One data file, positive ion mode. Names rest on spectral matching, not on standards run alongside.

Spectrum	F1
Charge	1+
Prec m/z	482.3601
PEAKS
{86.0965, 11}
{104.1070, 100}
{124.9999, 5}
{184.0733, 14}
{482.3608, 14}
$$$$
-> [M+H]+ of LPC O-16:0, C24H52NO6P; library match, given at the level the spectrum supports. Retention time: 264 s.
Peak assignments: 482.3608 C24H53NO6P+ precursor; 184.0733 C5H15NO4P+; 124.9999 C2H6O4P+; 104.1070 C5H14NO+; 86.0965 C5H12N+

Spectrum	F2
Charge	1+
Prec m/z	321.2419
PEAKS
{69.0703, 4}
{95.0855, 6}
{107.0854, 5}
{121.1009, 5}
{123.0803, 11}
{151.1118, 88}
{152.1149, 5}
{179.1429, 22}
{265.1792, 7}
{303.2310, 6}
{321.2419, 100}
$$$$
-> The ion is C20H33O3+. (p = 1.00). Retention time: 265 s.
Peak assignments: 321.2419 C20H33O3+ precursor; 303.2310 C20H31O2+ (H2O lost); 265.1792 C16H25O3+ (C4H8 lost); 179.1429 C12H19O+; 151.1118 C10H15O+; 123.0803 C8H11O+; 121.1009 C9H13+; 107.0854 C8H11+; 95.0855 C7H11+; 69.0703 C5H9+

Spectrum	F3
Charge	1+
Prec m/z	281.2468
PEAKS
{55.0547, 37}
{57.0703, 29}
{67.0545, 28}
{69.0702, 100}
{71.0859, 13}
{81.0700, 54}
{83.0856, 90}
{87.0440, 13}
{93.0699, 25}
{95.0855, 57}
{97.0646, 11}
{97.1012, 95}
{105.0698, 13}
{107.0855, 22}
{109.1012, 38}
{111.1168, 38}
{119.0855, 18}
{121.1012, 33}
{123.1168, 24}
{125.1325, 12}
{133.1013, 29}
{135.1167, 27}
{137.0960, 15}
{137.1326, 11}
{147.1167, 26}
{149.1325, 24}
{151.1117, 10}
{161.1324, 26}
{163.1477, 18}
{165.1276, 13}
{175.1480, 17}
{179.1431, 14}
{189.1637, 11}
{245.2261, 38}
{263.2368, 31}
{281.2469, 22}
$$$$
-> The ion is C18H33O2+. (p = 1.00). Retention time: 267 s.
Peak assignments: 281.2469 C18H33O2+ precursor; 263.2368 C18H31O+ (H2O lost); 245.2261 C18H29+ (2 H2O lost); 179.1431 C12H19O+; 165.1276 C11H17O+; 163.1477 C12H19+; 151.1117 C10H15O+; 149.1325 C11H17+; 147.1167 C11H15+; 137.1326 C10H17+; 137.0960 C9H13O+; 135.1167 C10H15+; 133.1013 C10H13+; 125.1325 C9H17+; 123.1168 C9H15+; 121.1012 C9H13+; 119.0855 C9H11+; 111.1168 C8H15+; 109.1012 C8H13+; 107.0855 C8H11+; 105.0698 C8H9+; 97.1012 C7H13+; 97.0646 C6H9O+; 95.0855 C7H11+; 93.0699 C7H9+; 87.0440 C4H7O2+; 83.0856 C6H11+; 81.0700 C6H9+; 71.0859 C5H11+; 69.0702 C5H9+; 67.0545 C5H7+; 57.0703 C4H9+; 55.0547 C4H7+

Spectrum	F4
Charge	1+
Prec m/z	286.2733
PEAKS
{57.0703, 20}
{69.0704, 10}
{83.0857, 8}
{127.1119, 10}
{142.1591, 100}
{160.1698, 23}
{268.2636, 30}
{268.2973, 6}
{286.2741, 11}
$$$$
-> Ion C17H36NO2+, likely [M+H]+ of C17H35NO2; structure open. (p = 0.94). Retention time: 267 s.
Possible structures for C17H35NO2 [M+H]+ (probability): CCCCCCCC(=O)NCCCCCCCCCO (in silico) (0.06); 9-aminononyl octanoate, CCCCCCCC(=O)OCCCCCCCCCN (0.04); something else (0.90)
Peak assignments: 286.2741 C17H36NO2+ precursor; 268.2636 C17H34NO+ (H2O lost); 160.1698 C9H22NO+; 142.1591 C9H20N+; 127.1119 C8H15O+; 83.0857 C6H11+; 69.0704 C5H9+; 57.0703 C4H9+

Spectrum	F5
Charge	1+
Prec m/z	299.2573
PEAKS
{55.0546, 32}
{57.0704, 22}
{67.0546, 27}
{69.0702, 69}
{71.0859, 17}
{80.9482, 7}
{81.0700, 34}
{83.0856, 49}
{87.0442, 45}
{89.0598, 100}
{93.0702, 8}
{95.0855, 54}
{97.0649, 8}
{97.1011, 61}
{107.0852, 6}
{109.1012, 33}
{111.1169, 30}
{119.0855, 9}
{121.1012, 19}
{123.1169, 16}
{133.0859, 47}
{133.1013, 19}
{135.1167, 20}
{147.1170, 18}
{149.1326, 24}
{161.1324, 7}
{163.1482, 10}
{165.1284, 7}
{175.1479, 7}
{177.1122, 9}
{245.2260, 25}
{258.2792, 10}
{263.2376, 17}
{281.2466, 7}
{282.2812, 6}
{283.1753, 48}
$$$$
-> The ion is C18H35O3+. (p = 1.00). Retention time: 268 s.
Peak assignments: 281.2466 C18H33O2+ (H2O lost); 263.2376 C18H31O+ (2 H2O lost); 245.2260 C18H29+ (3 H2O lost); 163.1482 C12H19+; 161.1324 C12H17+; 149.1326 C11H17+; 147.1170 C11H15+; 135.1167 C10H15+; 133.1013 C10H13+; 123.1169 C9H15+; 121.1012 C9H13+; 119.0855 C9H11+; 111.1169 C8H15+; 109.1012 C8H13+; 107.0852 C8H11+; 97.1011 C7H13+; 97.0649 C6H9O+; 95.0855 C7H11+; 93.0702 C7H9+; 87.0442 C4H7O2+; 83.0856 C6H11+; 81.0700 C6H9+; 71.0859 C5H11+; 69.0702 C5H9+; 67.0546 C5H7+; 57.0704 C4H9+; 55.0546 C4H7+

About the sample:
Source given for the study: environmental samples
Instrument: Q Exactive
Preparation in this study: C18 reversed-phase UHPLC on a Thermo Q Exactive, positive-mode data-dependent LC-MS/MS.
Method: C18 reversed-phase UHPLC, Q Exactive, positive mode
Study: EMP 500 Metabolomics
